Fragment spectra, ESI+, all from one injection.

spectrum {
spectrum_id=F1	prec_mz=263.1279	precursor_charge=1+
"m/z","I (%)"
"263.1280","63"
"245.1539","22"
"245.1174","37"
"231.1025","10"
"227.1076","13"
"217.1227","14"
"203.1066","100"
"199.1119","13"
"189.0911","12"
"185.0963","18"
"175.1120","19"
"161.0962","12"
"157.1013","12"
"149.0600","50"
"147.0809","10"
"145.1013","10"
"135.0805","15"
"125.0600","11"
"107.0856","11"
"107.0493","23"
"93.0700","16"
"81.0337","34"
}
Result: The ion is C15H19O4+. Confidence 1.00. Elutes at 7.9 min.
Annotated peaks: 81.0337 = C5H5O+ | 93.0700 = C7H9+ | 107.0493 = C7H7O+ | 107.0856 = C8H11+ | 125.0600 = C7H9O2+ | 135.0805 = C9H11O+ | 145.1013 = C11H13+ | 147.0809 = C10H11O+ | 149.0600 = C9H9O2+ | 157.1013 = C12H13+ | 161.0962 = C11H13O+ | 175.1120 = C12H15O+ | 185.0963 = C13H13O+ | 189.0911 = C12H13O2+ | 199.1119 = C14H15O+ | 203.1066 = C13H15O2+ | 217.1227 = C14H17O2+ | 227.1076 = C15H15O2+ | 231.1025 = C14H15O3+ | 245.1174 = C15H17O3+ | 263.1280 = precursor

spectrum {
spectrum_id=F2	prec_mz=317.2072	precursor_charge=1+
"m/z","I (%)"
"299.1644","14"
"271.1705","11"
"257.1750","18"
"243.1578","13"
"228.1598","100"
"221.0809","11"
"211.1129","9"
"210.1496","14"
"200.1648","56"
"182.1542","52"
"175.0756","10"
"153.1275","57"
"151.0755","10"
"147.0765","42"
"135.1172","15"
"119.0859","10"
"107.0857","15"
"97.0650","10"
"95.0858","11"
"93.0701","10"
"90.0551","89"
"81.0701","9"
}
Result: C15H29N2O5+; most likely C15H28N2O5 as [M+H]+. No structure assigned. Class: Carboxylic acids and derivatives. Confidence 0.92. Elutes at 7.3 min.
Structure candidates for C15H28N2O5 [M+H]+, most likely first: CCCCCCCC(O)CC(=O)NCC(=O)NC(C)C(=O)O (in silico): 0.21 | none of these: 0.79
Annotated peaks: 81.0701 = C6H9+ | 90.0551 = C3H8NO2+ | 93.0701 = C7H9+ | 95.0858 = C7H11+ | 97.0650 = C6H9O+ | 107.0857 = C8H11+ | 119.0859 = C9H11+ | 135.1172 = C10H15+ | 147.0765 = C5H11N2O3+ | 151.0755 = C9H11O2+ | 153.1275 = C10H17O+ | 182.1542 = C11H20NO+ | 200.1648 = C11H22NO2+ | 210.1496 = C12H20NO2+ | 228.1598 = C12H22NO3+ | 257.1750 = C14H25O4+

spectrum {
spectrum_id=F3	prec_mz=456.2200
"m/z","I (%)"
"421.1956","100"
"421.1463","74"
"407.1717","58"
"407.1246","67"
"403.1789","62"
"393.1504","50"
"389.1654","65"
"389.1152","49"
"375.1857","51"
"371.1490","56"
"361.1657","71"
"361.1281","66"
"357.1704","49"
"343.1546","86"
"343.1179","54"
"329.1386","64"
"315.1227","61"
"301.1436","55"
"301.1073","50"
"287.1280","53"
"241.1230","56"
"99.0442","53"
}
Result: Unknown. Elutes at 6.4 min.

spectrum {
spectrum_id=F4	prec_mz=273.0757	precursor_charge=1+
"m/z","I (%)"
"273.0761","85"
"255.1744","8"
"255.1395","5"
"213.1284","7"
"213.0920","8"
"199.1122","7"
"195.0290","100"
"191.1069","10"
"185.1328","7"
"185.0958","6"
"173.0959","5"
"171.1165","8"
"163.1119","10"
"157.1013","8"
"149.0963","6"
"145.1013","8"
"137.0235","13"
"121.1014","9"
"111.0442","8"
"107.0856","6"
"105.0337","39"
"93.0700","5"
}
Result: C15H13O5+; most likely C15H12O5 as [M+H]+. No structure assigned. Class: Benzene and substituted derivatives. Confidence 0.96. Elutes at 8.3 min.
Annotated peaks: 93.0700 = C7H9+ | 105.0337 = C7H5O+ | 111.0442 = C6H7O2+ | 137.0235 = C7H5O3+ | 157.1013 = C12H13+ | 173.0959 = C12H13O+ | 185.0958 = C13H13O+ | 195.0290 = C9H7O5+ | 273.0761 = precursor

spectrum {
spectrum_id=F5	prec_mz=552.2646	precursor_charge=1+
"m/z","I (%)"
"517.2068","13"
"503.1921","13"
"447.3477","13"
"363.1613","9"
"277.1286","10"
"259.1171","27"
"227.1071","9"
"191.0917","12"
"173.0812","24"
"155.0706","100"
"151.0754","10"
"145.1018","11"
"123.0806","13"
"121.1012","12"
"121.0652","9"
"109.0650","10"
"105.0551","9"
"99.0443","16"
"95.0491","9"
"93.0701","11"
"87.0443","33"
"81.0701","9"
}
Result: C24H42NO13+; most likely C24H38O13 as [M+NH4]+. No structure assigned. Class: Carboxylic acids and derivatives. Confidence 0.96. Elutes at 8.1 min.
Structure candidates for C24H38O13 [M+NH4]+, most likely first: CC(O)CC(=O)OC(C)CC(=O)OC(C)CC(=O)OC(C)CC(=O)OC(C)CC(=O)OC(C)CC(=O)O: 0.50 | none of these: 0.50
Annotated peaks: 81.0701 = C6H9+ | 87.0443 = C4H7O2+ | 93.0701 = C7H9+ | 95.0491 = C6H7O+ | 99.0443 = C5H7O2+ | 105.0551 = C4H9O3+ | 109.0650 = C7H9O+ | 121.0652 = C8H9O+ | 121.1012 = C9H13+ | 123.0806 = C8H11O+ | 145.1018 = C11H13+ | 151.0754 = C9H11O2+ | 155.0706 = C8H11O3+ | 173.0812 = C8H13O4+ | 191.0917 = C8H15O5+ | 227.1071 = C15H15O2+ | 259.1171 = C12H19O6+ | 277.1286 = C12H21O7+

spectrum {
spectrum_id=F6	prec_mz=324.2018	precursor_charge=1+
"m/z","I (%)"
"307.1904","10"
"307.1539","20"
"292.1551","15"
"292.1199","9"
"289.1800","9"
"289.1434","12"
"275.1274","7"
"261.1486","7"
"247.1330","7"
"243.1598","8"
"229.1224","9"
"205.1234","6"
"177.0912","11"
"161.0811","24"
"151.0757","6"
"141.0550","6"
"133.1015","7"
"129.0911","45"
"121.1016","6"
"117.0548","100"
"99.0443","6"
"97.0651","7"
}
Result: C14H30NO7+; most likely C14H26O7 as [M+NH4]+. No structure assigned. Confidence 0.92. Elutes at 7.5 min.
Annotated peaks: 97.0651 = C6H9O+ | 99.0443 = C5H7O2+ | 117.0548 = C5H9O3+ | 121.1016 = C9H13+ | 129.0911 = C7H13O2+ | 133.1015 = C10H13+ | 141.0550 = C7H9O3+ | 151.0757 = C9H11O2+ | 161.0811 = C7H13O4+ | 177.0912 = C11H13O2+ | 205.1234 = C13H17O2+ | 243.1598 = C13H23O4+

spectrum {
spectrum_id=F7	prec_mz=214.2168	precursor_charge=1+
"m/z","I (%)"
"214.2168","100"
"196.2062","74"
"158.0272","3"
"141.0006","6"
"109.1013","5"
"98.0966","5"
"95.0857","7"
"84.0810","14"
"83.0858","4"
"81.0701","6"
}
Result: The ion is C13H28NO+. Confidence 1.00. Elutes at 7.9 min.
Annotated peaks: 81.0701 = C6H9+ | 83.0858 = C6H11+ | 84.0810 = C5H10N+ | 95.0857 = C7H11+ | 98.0966 = C6H12N+ | 109.1013 = C8H13+ | 196.2062 = C13H26N+ | 214.2168 = precursor

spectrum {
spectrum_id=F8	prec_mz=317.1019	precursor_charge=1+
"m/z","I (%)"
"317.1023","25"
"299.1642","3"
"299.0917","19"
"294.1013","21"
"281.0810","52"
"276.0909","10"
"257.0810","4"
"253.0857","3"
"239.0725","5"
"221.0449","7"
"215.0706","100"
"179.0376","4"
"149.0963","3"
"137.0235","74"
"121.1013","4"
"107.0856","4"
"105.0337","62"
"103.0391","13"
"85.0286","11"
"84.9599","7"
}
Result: C17H17O6+; most likely C17H16O6 as [M+H]+. No structure assigned. Class: Benzene and substituted derivatives. Confidence 0.95. Elutes at 7.8 min.
Annotated peaks: 85.0286 = C4H5O2+ | 103.0391 = C4H7O3+ | 105.0337 = C7H5O+ | 107.0856 = C8H11+ | 137.0235 = C7H5O3+ | 215.0706 = C13H11O3+ | 221.0449 = C11H9O5+ | 281.0810 = C17H13O4+ | 299.0917 = C17H15O5+ | 317.1023 = precursor

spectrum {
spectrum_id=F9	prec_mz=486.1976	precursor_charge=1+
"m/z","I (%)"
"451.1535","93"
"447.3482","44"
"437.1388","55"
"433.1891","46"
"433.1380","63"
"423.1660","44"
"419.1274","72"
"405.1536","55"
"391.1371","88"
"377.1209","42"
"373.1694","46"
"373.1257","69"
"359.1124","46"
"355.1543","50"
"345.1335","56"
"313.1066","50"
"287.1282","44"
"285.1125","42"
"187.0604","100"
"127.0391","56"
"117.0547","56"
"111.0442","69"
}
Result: The ion is C22H32NO11+. Confidence 0.99. Elutes at 5.5 min.
Annotated peaks: 111.0442 = C6H7O2+ | 117.0547 = C5H9O3+ | 127.0391 = C6H7O3+ | 187.0604 = C8H11O5+ | 287.1282 = C17H19O4+ | 345.1335 = C19H21O6+ | 355.1543 = C21H23O5+ | 359.1124 = C19H19O7+ | 405.1536 = C21H25O8+ | 423.1660 = C21H27O9+

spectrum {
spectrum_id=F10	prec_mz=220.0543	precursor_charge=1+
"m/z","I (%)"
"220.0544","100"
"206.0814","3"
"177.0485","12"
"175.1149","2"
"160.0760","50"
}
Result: Level 4: C10H9N3OS | [M+H]+. Elutes at 6.1 min.
Annotated peaks: 160.0760 = C10H10NO+ | 177.0485 = C9H9N2S+ | 220.0544 = precursor

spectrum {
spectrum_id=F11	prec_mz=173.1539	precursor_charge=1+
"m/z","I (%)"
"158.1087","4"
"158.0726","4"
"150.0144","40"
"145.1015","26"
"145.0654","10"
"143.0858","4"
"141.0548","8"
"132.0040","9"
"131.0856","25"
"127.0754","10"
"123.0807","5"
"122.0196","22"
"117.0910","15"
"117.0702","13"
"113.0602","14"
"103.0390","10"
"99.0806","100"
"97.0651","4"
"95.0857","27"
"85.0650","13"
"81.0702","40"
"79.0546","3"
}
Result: C10H21O2+; most likely C10H20O2 as [M+H]+. No structure assigned. Confidence 0.96. Elutes at 6.9 min.
Annotated peaks: 81.0702 = C6H9+ | 85.0650 = C5H9O+ | 95.0857 = C7H11+ | 99.0806 = C6H11O+ | 117.0910 = C6H13O2+

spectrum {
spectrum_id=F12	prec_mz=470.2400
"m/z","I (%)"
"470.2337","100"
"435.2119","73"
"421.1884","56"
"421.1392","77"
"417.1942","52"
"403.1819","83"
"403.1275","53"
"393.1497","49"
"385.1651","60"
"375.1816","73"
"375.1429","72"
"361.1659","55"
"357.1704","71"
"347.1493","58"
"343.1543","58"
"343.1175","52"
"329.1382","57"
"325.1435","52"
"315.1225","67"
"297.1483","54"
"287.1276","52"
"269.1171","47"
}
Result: No annotation. Elutes at 7.4 min.

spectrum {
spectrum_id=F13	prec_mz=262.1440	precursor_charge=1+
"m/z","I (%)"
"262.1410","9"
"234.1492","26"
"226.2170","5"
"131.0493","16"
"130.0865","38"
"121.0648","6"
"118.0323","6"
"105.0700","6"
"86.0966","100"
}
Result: The ion is C15H20NO3+. Class: Carboxylic acids and derivatives. Confidence 1.00. Elutes at 8.2 min.
Annotated peaks: 86.0966 = C5H12N+ | 105.0700 = C8H9+ | 121.0648 = C8H9O+ | 130.0865 = C6H12NO2+ | 131.0493 = C9H7O+ | 234.1492 = C14H20NO2+ | 262.1410 = precursor

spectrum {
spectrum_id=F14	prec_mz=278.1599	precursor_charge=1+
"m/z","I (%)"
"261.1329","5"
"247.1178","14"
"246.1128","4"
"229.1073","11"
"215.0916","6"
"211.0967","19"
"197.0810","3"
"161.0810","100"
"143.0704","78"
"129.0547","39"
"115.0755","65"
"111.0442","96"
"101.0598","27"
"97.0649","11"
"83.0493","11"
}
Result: The ion is C12H24NO6+. Confidence 1.00. Elutes at 7.7 min.
Annotated peaks: 83.0493 = C5H7O+ | 97.0649 = C6H9O+ | 101.0598 = C5H9O2+ | 111.0442 = C6H7O2+ | 115.0755 = C6H11O2+ | 129.0547 = C6H9O3+ | 143.0704 = C7H11O3+ | 161.0810 = C7H13O4+ | 211.0967 = C11H15O4+ | 215.0916 = C10H15O5+ | 229.1073 = C11H17O5+ | 247.1178 = C11H19O6+ | 261.1329 = C12H21O6+

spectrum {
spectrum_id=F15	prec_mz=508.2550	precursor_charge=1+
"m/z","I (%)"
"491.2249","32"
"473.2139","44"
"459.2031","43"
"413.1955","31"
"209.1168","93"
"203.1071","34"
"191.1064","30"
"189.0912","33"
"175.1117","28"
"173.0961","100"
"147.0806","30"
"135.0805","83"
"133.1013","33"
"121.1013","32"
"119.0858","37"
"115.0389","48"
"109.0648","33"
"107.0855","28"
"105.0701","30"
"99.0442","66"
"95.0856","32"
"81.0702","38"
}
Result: C26H38NO9+; most likely C26H34O9 as [M+NH4]+. No structure assigned. Class: Benzene and substituted derivatives. Confidence 0.94. Elutes at 8.3 min.
Annotated peaks: 81.0702 = C6H9+ | 95.0856 = C7H11+ | 99.0442 = C5H7O2+ | 105.0701 = C8H9+ | 107.0855 = C8H11+ | 109.0648 = C7H9O+ | 115.0389 = C5H7O3+ | 119.0858 = C9H11+ | 121.1013 = C9H13+ | 133.1013 = C10H13+ | 135.0805 = C9H11O+ | 147.0806 = C10H11O+ | 173.0961 = C12H13O+ | 175.1117 = C12H15O+ | 189.0912 = C12H13O2+ | 191.1064 = C12H15O2+ | 203.1071 = C13H15O2+ | 209.1168 = C12H17O3+ | 413.1955 = C24H29O6+ | 459.2031 = C25H31O8+

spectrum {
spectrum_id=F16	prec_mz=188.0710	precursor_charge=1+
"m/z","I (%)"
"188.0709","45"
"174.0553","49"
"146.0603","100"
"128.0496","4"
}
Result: The ion is C11H10NO2+. Confidence 1.00. Elutes at 6.5 min.
Annotated peaks: 146.0603 = C9H8NO+ | 174.0553 = C10H8NO2+ | 188.0709 = precursor

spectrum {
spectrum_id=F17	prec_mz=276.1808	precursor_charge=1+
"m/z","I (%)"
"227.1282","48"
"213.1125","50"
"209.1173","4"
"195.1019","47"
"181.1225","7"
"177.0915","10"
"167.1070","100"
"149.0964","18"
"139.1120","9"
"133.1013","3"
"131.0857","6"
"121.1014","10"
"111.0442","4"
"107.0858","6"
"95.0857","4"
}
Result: The ion is C13H26NO5+. Confidence 1.00. Elutes at 8.2 min.
Annotated peaks: 95.0857 = C7H11+ | 107.0858 = C8H11+ | 121.1014 = C9H13+ | 131.0857 = C10H11+ | 139.1120 = C9H15O+ | 149.0964 = C10H13O+ | 167.1070 = C10H15O2+ | 177.0915 = C11H13O2+ | 181.1225 = C11H17O2+ | 195.1019 = C11H15O3+ | 209.1173 = C12H17O3+ | 213.1125 = C11H17O4+ | 227.1282 = C12H19O4+

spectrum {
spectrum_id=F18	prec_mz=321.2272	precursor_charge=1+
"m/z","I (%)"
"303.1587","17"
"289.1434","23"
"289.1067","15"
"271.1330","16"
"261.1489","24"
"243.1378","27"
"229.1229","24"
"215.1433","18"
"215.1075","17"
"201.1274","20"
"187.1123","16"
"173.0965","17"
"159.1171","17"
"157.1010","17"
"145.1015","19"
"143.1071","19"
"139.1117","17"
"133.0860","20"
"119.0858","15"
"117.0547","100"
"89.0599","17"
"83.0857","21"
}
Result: C16H33O6+; most likely C16H32O6 as [M+H]+. No structure assigned. Confidence 0.92. Elutes at 8.5 min.
Annotated peaks: 83.0857 = C6H11+ | 89.0599 = C4H9O2+ | 117.0547 = C5H9O3+ | 119.0858 = C9H11+ | 133.0860 = C6H13O3+ | 139.1117 = C9H15O+ | 143.1071 = C8H15O2+ | 145.1015 = C11H13+ | 157.1010 = C12H13+ | 159.1171 = C12H15+ | 173.0965 = C12H13O+

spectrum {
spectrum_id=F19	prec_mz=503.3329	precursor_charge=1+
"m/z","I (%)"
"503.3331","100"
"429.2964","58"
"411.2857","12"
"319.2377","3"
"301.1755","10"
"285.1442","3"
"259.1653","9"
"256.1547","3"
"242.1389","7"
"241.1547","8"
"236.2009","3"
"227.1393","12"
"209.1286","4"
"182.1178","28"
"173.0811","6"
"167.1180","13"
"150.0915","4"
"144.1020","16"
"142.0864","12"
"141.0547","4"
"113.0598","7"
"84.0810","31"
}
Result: C25H47N2O8+; most likely C25H46N2O8 as [M+H]+. No structure assigned. Class: Carboxylic acids and derivatives. Confidence 0.96. Elutes at 7.4 min.
Annotated peaks: 84.0810 = C5H10N+ | 113.0598 = C6H9O2+ | 141.0547 = C7H9O3+ | 142.0864 = C7H12NO2+ | 144.1020 = C7H14NO2+ | 150.0915 = C9H12NO+ | 167.1180 = C9H15N2O+ | 173.0811 = C8H13O4+ | 182.1178 = C10H16NO2+ | 209.1286 = C11H17N2O2+ | 227.1393 = C11H19N2O3+ | 236.2009 = C15H26NO+ | 241.1547 = C12H21N2O3+ | 242.1389 = C12H20NO4+ | 256.1547 = C13H22NO4+ | 259.1653 = C12H23N2O4+ | 285.1442 = C13H21N2O5+ | 301.1755 = C14H25N2O5+ | 411.2857 = C22H39N2O5+ | 429.2964 = C22H41N2O6+ | 503.3331 = precursor

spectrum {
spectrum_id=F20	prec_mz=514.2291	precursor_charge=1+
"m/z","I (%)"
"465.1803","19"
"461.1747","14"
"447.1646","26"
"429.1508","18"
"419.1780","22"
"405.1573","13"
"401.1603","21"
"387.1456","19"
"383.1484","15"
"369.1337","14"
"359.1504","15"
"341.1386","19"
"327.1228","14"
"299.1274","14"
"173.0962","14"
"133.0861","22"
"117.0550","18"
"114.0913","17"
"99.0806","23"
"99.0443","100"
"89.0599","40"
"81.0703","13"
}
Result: The ion is C24H36NO11+. Confidence 0.96. Elutes at 6.5 min.
Annotated peaks: 81.0703 = C6H9+ | 89.0599 = C4H9O2+ | 99.0443 = C5H7O2+ | 99.0806 = C6H11O+ | 117.0550 = C5H9O3+ | 133.0861 = C6H13O3+ | 173.0962 = C12H13O+ | 369.1337 = C21H21O6+ | 383.1484 = C22H23O6+ | 387.1456 = C21H23O7+ | 401.1603 = C22H25O7+ | 419.1780 = C18H29NO10+• | 447.1646 = C23H27O9+

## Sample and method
Source given for the study: environmental samples
Mass spectrometer: Q Exactive
Material: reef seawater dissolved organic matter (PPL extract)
Extract: solid-phase extraction (PPL)
Setting: coral reef, Moorea
Data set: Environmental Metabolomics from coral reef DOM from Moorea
